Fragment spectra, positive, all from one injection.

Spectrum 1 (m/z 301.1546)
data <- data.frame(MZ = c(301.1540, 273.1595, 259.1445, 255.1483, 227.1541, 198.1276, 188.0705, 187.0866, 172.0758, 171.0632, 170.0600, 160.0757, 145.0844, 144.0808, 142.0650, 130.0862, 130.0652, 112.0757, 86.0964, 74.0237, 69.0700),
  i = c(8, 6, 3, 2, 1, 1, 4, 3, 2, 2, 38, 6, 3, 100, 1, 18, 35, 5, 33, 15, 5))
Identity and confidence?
Composition C17H21N2O3+; not identified further. (p = 0.99). Observed at 3.4 min.
Peak assignments: 69.0700: C5H9+ | 74.0237: C2H4NO2+ | 86.0964: C5H12N+ | 112.0757: C6H10NO+ | 130.0652: C9H8N+ | 130.0862: C6H12NO2+ | 144.0808: C10H10N+ | 160.0757: C10H10NO+ | 170.0600: C11H8NO+ | 188.0705: C11H10NO2+ | 273.1595: C16H21N2O2+ (loss of CO) | 301.1540: precursor

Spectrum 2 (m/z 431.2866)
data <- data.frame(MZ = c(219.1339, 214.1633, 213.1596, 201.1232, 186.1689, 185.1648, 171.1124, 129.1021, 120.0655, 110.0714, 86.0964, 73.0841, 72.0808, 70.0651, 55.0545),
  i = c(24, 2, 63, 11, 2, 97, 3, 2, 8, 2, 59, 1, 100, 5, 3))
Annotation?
C20H39N4O6+; most likely C20H38N4O6 as [M+H]+. No structure assigned. (p = 0.98). Observed at 2.8 min.
Peak assignments: 70.0651: C4H8N+ | 72.0808: C4H10N+ | 86.0964: C5H12N+ | 120.0655: C4H10NO3+ | 185.1648: C10H21N2O+ | 201.1232: C9H17N2O3+ | 213.1596: C11H21N2O2+ | 219.1339: C9H19N2O4+

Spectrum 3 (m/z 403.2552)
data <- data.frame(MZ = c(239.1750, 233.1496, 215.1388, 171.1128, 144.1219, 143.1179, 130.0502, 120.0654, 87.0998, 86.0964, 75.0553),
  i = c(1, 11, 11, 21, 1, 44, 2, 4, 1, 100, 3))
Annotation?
C18H35N4O6+; most likely C18H34N4O6 as [M+H]+. No structure assigned. (p = 0.99). Observed at 3.0 min.
Peak assignments: 86.0964: C5H12N+ | 143.1179: C7H15N2O+ | 171.1128: C8H15N2O2+ | 215.1388: C10H19N2O3+ | 233.1496: C10H21N2O4+

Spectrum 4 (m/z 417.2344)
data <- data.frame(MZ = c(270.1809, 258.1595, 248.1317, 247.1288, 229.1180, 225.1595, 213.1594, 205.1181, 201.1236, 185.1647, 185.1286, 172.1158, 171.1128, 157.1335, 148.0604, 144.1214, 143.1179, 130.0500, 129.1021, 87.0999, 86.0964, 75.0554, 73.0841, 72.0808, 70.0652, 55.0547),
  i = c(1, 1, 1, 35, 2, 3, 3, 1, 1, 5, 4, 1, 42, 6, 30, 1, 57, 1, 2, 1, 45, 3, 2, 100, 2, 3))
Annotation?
C18H33N4O7+; most likely C18H32N4O7 as [M+H]+. No structure assigned. (p = 1.00). Observed at 2.7 min.
Structure candidates for C18H32N4O7 [M+H]+, most likely first: CC(C)CC(NC(=O)CN)C(=O)NC(C(=O)NC(CCC(=O)O)C(=O)O)C(C)C (in silico) (0.10) | CCC(C)C(NC(=O)CN)C(=O)NC(C(=O)NC(CCC(=O)O)C(=O)O)C(C)C (in silico) (0.03) | not listed (0.87)
Peak assignments: 72.0808: C4H10N+ | 86.0964: C5H12N+ | 143.1179: C7H15N2O+ | 148.0604: C5H10NO4+ | 157.1335: C8H17N2O+ | 171.1128: C8H15N2O2+ | 185.1286: C9H17N2O2+ | 185.1647: C10H21N2O+ | 247.1288: C10H19N2O5+

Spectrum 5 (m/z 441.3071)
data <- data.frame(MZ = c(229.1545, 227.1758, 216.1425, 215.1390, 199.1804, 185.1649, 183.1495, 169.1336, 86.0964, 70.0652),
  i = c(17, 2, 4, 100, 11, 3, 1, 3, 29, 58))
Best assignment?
C22H41N4O5+; most likely C22H40N4O5 as [M+H]+. No structure assigned. (p = 1.00). Observed at 3.4 min.
Structure candidates for C22H40N4O5 [M+H]+, most likely first: CCC(C)C(NC(=O)C(N)CC(C)C)C(=O)N1CCCC1C(=O)NC(C(=O)O)C(C)C (in silico) (0.04) | CC(C)CC(N)C(=O)NC(CC(C)C)C(=O)N1CCCC1C(=O)NC(C(=O)O)C(C)C (in silico) (0.03) | CCC(C)C(N)C(=O)NC(C(=O)N1CCCC1C(=O)NC(C(=O)O)C(C)C)C(C)CC (in silico) (0.03) | not listed (0.90)
Peak assignments: 70.0652: C4H8N+ | 86.0964: C5H12N+ | 199.1804: C11H23N2O+ | 215.1390: C10H19N2O3+ | 229.1545: C11H21N2O3+

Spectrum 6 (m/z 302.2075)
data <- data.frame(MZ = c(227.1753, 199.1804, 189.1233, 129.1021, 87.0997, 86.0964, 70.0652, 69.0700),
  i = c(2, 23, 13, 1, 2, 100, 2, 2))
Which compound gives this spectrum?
C14H28N3O4+; most likely C14H27N3O4 as [M+H]+. No structure assigned. (p = 0.95). Observed at 2.7 min.
Peak assignments: 86.0964: C5H12N+ | 189.1233: C8H17N2O3+ | 199.1804: C11H23N2O+

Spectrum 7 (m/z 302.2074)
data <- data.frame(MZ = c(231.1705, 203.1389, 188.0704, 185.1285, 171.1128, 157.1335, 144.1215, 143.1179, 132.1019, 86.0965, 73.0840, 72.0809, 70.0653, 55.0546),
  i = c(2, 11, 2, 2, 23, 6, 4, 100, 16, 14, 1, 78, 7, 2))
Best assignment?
C14H28N3O4+; most likely C14H27N3O4 as [M+H]+. No structure assigned. (p = 0.99). Observed at 3.0 min.
Structure candidates for C14H27N3O4 [M+H]+, most likely first: Ala-Val-Ile, CCC(C)C(NC(=O)C(NC(=O)C(C)N)C(C)C)C(=O)O (0.18) | Ala-Val-Leu, CC(C)CC(NC(=O)C(NC(=O)C(C)N)C(C)C)C(=O)O (0.12) | not listed (0.70)
Peak assignments: 70.0653: C4H8N+ | 72.0809: C4H10N+ | 86.0965: C5H12N+ | 132.1019: C6H14NO2+ | 143.1179: C7H15N2O+ | 157.1335: C8H17N2O+ | 171.1128: C8H15N2O2+ | 203.1389: C9H19N2O3+ (loss of C5H9NO)

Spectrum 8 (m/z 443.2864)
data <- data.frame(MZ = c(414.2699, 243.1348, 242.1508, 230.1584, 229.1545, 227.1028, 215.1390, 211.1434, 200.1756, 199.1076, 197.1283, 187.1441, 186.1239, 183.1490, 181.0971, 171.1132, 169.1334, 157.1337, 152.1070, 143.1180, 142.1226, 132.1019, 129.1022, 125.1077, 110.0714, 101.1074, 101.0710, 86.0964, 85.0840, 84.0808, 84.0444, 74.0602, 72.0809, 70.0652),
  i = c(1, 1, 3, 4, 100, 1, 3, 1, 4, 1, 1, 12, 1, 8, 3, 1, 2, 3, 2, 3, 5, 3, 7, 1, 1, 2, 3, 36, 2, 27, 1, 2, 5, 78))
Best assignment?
C21H39N4O6+; most likely C21H38N4O6 as [M+H]+. No structure assigned. (p = 0.96). Observed at 3.3 min.
Peak assignments: 70.0652: C4H8N+ | 72.0809: C4H10N+ | 84.0808: C5H10N+ | 86.0964: C5H12N+ | 129.1022: C6H13N2O+ | 142.1226: C8H16NO+ | 183.1490: C10H19N2O+ | 187.1441: C9H19N2O2+ | 200.1756: C10H22N3O+ | 229.1545: C11H21N2O3+

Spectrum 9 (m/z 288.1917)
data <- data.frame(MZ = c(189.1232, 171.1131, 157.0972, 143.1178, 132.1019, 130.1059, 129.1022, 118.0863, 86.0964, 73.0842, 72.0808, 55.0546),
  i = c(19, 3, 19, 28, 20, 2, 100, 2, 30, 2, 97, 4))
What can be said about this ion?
C13H26N3O4+; most likely C13H25N3O4 as [M+H]+. No structure assigned. (p = 0.98). Observed at 2.9 min.
Structure candidates for C13H25N3O4 [M+H]+, most likely first: Gly-Val-Leu, CC(C)CC(NC(=O)C(NC(=O)CN)C(C)C)C(=O)O (0.32) | Gly-Val-Ile, CCC(C)C(NC(=O)C(NC(=O)CN)C(C)C)C(=O)O (0.07) | not listed (0.61)
Peak assignments: 55.0546: C4H7+ | 72.0808: C4H10N+ | 86.0964: C5H12N+ | 129.1022: C6H13N2O+ | 132.1019: C6H14NO2+ | 143.1178: C7H15N2O+ | 157.0972: C7H13N2O2+ | 189.1232: C8H17N2O3+ (loss of C5H9NO)

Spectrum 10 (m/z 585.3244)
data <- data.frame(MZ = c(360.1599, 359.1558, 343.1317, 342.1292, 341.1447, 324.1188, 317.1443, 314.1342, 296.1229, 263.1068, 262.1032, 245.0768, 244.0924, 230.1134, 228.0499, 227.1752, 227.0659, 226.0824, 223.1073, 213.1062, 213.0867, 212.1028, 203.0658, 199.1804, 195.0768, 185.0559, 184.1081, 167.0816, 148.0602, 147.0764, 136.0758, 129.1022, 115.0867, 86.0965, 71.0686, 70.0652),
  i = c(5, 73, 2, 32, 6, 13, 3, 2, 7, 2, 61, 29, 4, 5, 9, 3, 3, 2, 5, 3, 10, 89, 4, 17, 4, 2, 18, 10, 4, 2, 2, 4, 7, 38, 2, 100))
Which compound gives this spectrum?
C26H45N6O9+; most likely C26H44N6O9 as [M+H]+. No structure assigned. (p = 1.00). Observed at 2.7 min.
Peak assignments: 70.0652: C4H8N+ | 86.0965: C5H12N+ | 115.0867: C5H11N2O+ | 148.0602: C5H10NO4+ | 167.0816: C8H11N2O2+ | 184.1081: C8H14N3O2+ | 199.1804: C11H23N2O+ | 203.0658: C7H11N2O5+ | 212.1028: C9H14N3O3+ | 213.0867: C9H13N2O4+ | 223.1073: C11H15N2O3+ | 228.0499: C9H10NO6+ | 230.1134: C9H16N3O4+ | 244.0924: C9H14N3O5+ | 245.0768: C9H13N2O6+ | 262.1032: C9H16N3O6+ | 324.1188: C14H18N3O6+ | 341.1447: C14H21N4O6+ | 342.1292: C14H20N3O7+ | 359.1558: C14H23N4O7+

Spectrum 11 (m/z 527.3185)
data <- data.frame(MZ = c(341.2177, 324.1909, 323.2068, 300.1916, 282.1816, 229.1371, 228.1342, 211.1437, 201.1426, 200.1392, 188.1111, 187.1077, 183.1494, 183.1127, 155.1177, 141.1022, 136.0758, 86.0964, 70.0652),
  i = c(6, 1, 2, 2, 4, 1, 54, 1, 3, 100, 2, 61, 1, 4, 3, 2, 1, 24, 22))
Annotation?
C24H43N6O7+; most likely C24H42N6O7 as [M+H]+. No structure assigned. (p = 0.96). Observed at 3.2 min.
Peak assignments: 70.0652: C4H8N+ | 86.0964: C5H12N+ | 183.1127: C9H15N2O2+ | 187.1077: C8H15N2O3+ | 200.1392: C9H18N3O2+ | 228.1342: C10H18N3O3+ | 282.1816: C14H24N3O3+ | 341.2177: C16H29N4O4+

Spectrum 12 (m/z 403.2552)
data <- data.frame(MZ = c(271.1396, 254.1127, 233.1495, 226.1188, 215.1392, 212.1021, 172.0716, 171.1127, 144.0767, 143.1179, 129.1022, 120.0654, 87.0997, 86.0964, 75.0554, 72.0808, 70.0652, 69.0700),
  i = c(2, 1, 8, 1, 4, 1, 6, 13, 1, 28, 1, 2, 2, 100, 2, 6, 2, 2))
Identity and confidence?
C18H35N4O6+; most likely C18H34N4O6 as [M+H]+. No structure assigned. (p = 0.99). Observed at 2.9 min.
Peak assignments: 72.0808: C4H10N+ | 86.0964: C5H12N+ | 143.1179: C7H15N2O+ | 171.1127: C8H15N2O2+ | 172.0716: C6H10N3O3+ | 233.1495: C10H21N2O4+

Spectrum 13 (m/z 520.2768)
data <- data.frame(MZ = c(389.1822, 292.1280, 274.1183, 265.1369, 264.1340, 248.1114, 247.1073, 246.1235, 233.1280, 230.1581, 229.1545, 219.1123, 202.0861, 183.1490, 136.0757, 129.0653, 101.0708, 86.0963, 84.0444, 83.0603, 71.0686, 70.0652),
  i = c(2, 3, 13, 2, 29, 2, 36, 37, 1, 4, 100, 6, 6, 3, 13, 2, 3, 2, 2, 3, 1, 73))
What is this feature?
Composition C25H38N5O7+; not identified further. (p = 1.00). Observed at 3.1 min.
Peak assignments: 70.0652: C4H8N+ | 136.0757: C8H10NO+ | 202.0861: C12H12NO2+ | 219.1123: C12H15N2O2+ | 229.1545: C11H21N2O3+ | 246.1235: C13H16N3O2+ | 247.1073: C13H15N2O3+ | 264.1340: C13H18N3O3+ | 274.1183: C14H16N3O3+

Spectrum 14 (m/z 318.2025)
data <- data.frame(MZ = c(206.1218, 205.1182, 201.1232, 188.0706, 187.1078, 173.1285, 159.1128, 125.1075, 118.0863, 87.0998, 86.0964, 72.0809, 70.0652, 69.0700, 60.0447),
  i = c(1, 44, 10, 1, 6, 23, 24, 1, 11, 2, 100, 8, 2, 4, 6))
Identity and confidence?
C14H28N3O5+; most likely C14H27N3O5 as [M+H]+. No structure assigned. (p = 1.00). Observed at 2.9 min.
Structure candidates for C14H27N3O5 [M+H]+, most likely first: Ile-Ser-Val, CCC(C)C(N)C(=O)NC(CO)C(=O)NC(C(=O)O)C(C)C (0.44) | not listed (0.56)
Peak assignments: 60.0447: C2H6NO+ | 72.0809: C4H10N+ | 86.0964: C5H12N+ | 118.0863: C5H12NO2+ | 159.1128: C7H15N2O2+ | 173.1285: C8H17N2O2+ | 187.1078: C8H15N2O3+ | 201.1232: C9H17N2O3+ | 205.1182: C8H17N2O4+

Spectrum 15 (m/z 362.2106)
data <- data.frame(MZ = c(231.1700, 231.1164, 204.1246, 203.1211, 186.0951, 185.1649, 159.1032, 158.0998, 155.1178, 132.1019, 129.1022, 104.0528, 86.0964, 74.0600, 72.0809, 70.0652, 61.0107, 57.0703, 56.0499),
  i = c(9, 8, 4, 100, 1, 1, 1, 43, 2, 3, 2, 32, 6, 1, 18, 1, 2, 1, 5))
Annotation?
C16H32N3O4S+; most likely C16H31N3O4S as [M+H]+. No structure assigned. (p = 0.99). Observed at 3.3 min.
Peak assignments: 56.0499: C3H6N+ | 72.0809: C4H10N+ | 86.0964: C5H12N+ | 104.0528: C4H10NS+ | 158.0998: C8H16NS+ | 203.1211: C9H19N2OS+ | 231.1164: C10H19N2O2S+ | 231.1700: C11H23N2O3+

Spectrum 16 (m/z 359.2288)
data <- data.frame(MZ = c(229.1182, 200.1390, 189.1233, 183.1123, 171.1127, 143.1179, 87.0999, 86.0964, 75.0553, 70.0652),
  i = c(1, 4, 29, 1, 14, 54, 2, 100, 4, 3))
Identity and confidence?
C16H31N4O5+; most likely C16H30N4O5 as [M+H]+. No structure assigned. (p = 0.97). Observed at 3.1 min.
Peak assignments: 86.0964: C5H12N+ | 143.1179: C7H15N2O+ | 171.1127: C8H15N2O2+ | 189.1233: C8H17N2O3+ | 200.1390: C9H18N3O2+

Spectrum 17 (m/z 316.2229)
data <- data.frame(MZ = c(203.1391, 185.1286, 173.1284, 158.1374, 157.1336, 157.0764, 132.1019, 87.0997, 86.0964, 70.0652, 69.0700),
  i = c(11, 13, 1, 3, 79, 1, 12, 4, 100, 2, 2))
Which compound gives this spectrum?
C15H30N3O4+; most likely C15H29N3O4 as [M+H]+. No structure assigned. (p = 0.99). Observed at 3.2 min.
Structure candidates for C15H29N3O4 [M+H]+, most likely first: Ala-Ile-Ile, CCC(C)C(NC(=O)C(NC(=O)C(C)N)C(C)CC)C(=O)O (0.08) | Ala-Ile-Leu, CCC(C)C(NC(=O)C(C)N)C(=O)NC(CC(C)C)C(=O)O (0.06) | Ala-Leu-Ile, CCC(C)C(NC(=O)C(CC(C)C)NC(=O)C(C)N)C(=O)O (0.05) | Ala-Leu-Leu, CC(C)CC(NC(=O)C(CC(C)C)NC(=O)C(C)N)C(=O)O (0.03) | not listed (0.78)
Peak assignments: 86.0964: C5H12N+ | 132.1019: C6H14NO2+ | 157.1336: C8H17N2O+ | 185.1286: C9H17N2O2+ | 203.1391: C9H19N2O3+

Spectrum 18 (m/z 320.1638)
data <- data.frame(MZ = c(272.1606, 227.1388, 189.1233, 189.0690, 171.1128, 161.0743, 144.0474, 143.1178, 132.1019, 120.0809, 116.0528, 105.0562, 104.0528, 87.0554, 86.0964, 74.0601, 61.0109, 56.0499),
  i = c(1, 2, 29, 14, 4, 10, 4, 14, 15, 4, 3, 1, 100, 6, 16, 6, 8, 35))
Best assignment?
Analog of Met-Leu (CSCCC(N)C(=O)NC(CC(C)C)C(=O)O); mass difference +57.0215, +C2H3NO. Likely C13H25N3O4S, observed as [M+H]+. The link is tentative. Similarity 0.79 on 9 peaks. Observed at 3.1 min.
Peak assignments: 56.0499: C3H6N+ | 61.0109: C2H5S+ | 74.0601: C3H8NO+ | 86.0964: C5H12N+ | 104.0528: C4H10NS+ | 120.0809: C8H10N+ | 132.1019: C6H14NO2+ | 143.1178: C7H15N2O+ | 161.0743: C6H13N2OS+ | 189.1233: C8H17N2O3+ | 272.1606: C12H22N3O4+ (loss of CH4S)

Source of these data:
Organism listed for the study: Mammalia
Acquired on: Q Exactive
Study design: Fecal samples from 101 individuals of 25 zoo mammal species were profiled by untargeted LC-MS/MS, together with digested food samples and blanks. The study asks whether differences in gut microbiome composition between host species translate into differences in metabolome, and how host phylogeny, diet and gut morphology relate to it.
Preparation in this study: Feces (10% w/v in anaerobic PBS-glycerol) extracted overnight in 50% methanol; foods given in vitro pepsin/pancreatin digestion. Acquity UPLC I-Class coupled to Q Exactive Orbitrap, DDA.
Extract: 50% methanol
Method: LC-MS/MS, Q Exactive, DDA
Material: in vitro digested food
Project: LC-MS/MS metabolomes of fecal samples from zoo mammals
